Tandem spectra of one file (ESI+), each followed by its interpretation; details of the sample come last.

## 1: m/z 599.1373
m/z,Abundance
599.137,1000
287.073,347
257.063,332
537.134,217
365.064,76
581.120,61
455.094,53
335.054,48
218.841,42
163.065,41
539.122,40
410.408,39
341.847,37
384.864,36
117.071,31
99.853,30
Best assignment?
Ion formula C27H28NaO14+; adduct and structure open. Retention time: 280 s.
Peak formulas, by exact mass: 117.071: C9H9+ | 257.063: C9H14NaO7+ | 287.073: C10H16NaO8+ | 455.094: C21H20NaO10+ | 599.137: C27H28NaO14+ (precursor)
Ranked candidates for C27H28O14 [M+Na]+: Vitexin 6''-(3-hydroxy-3-methylglutarate), CC(O)(CC(=O)O)CC(=O)OCC1OC(c2c(O)cc(O)c3c(=O)cc(-c4ccc(O)cc4)oc23)C(O)C(O)C1O: 0.24 | Chamaemeloside, CC(O)(CC(=O)O)CC(=O)OCC1OC(Oc2cc(O)c3c(=O)cc(-c4ccc(O)cc4)oc3c2)C(O)C(O)C1O: 0.17 | CC(O)(CC(=O)O)CC(=O)OC1C(CO)OC(c2c(O)cc(O)c3c(=O)cc(-c4ccc(O)cc4)oc23)C(O)C1O: 0.03 | something else: 0.56

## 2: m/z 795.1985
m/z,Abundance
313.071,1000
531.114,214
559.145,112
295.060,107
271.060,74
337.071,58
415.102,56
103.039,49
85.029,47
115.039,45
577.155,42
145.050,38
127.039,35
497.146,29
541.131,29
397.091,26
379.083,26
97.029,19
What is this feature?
Ion C35H39O21+, likely [M+H]+ of C35H38O21; structure open. Class: Flavonoids. Retention time: 282 s.
Peak formulas, by exact mass: 85.029: C4H5O2+ | 103.039: C4H7O3+ | 115.039: C5H7O3+ | 271.060: C15H11O5+ | 295.060: C17H11O5+ | 313.071: C17H13O6+ | 337.071: C19H13O6+ | 415.102: C21H19O9+ | 531.114: C25H23O13+ | 559.145: C27H27O13+ | 577.155: C27H29O14+

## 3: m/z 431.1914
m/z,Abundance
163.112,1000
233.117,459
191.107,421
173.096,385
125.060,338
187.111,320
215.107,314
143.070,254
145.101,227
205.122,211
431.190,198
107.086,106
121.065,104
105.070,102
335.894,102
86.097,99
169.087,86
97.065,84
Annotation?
Ion C20H31O10+, likely [M+H]+ of C20H30O10; structure open. Retention time: 291 s.
Peak formulas, by exact mass: 97.065: C6H9O+ | 105.070: C8H9+ | 107.086: C8H11+ | 121.065: C8H9O+ | 125.060: C7H9O2+ | 143.070: C7H11O3+ | 145.101: C11H13+ | 163.112: C11H15O+ | 169.087: C9H13O3+ | 173.096: C12H13O+ | 187.111: C13H15O+ | 191.107: C12H15O2+ | 205.122: C13H17O2+ | 215.107: C14H15O2+ | 233.117: C14H17O3+ | 431.190: C20H31O10+ (precursor)

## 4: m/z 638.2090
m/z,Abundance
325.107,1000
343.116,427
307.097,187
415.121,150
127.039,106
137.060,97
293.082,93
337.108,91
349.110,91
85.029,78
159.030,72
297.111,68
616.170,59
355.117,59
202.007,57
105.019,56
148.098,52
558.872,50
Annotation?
Ion C29H36NO15+, likely [M+NH4]+ of C29H32O15; structure open. Retention time: 293 s.
Peak formulas, by exact mass: 85.029: C4H5O2+ | 105.019: C3H5O4+ | 127.039: C6H7O3+ | 137.060: C8H9O2+ | 293.082: C18H13O4+ | 297.111: C18H17O4+ | 307.097: C19H15O4+ | 325.107: C19H17O5+ | 337.108: C20H17O5+ | 343.116: C19H19O6+ | 355.117: C20H19O6+

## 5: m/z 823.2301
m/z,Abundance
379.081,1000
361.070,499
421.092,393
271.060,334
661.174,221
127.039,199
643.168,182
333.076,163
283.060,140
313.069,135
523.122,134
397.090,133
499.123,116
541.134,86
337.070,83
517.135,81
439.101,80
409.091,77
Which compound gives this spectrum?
Ion C37H43O21+, likely [M+H]+ of C37H42O21; structure open. Class: Flavonoids. Retention time: 294 s.
Peak formulas, by exact mass: 127.039: C6H7O3+ | 271.060: C15H11O5+ | 283.060: C16H11O5+ | 313.069: C17H13O6+ | 333.076: C20H13O5+ | 337.070: C19H13O6+ | 361.070: C21H13O6+ | 379.081: C21H15O7+ | 397.090: C21H17O8+ | 409.091: C22H17O8+ | 421.092: C23H17O8+ | 439.101: C23H19O9+ | 499.123: C25H23O11+ | 517.135: C25H25O12+ | 523.122: C27H23O11+ | 541.134: C27H25O12+ | 643.168: C31H31O15+ | 661.174: C31H33O16+

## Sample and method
Organism: Bowiea volubilis
MS platform: Orbitrap Fusion
Run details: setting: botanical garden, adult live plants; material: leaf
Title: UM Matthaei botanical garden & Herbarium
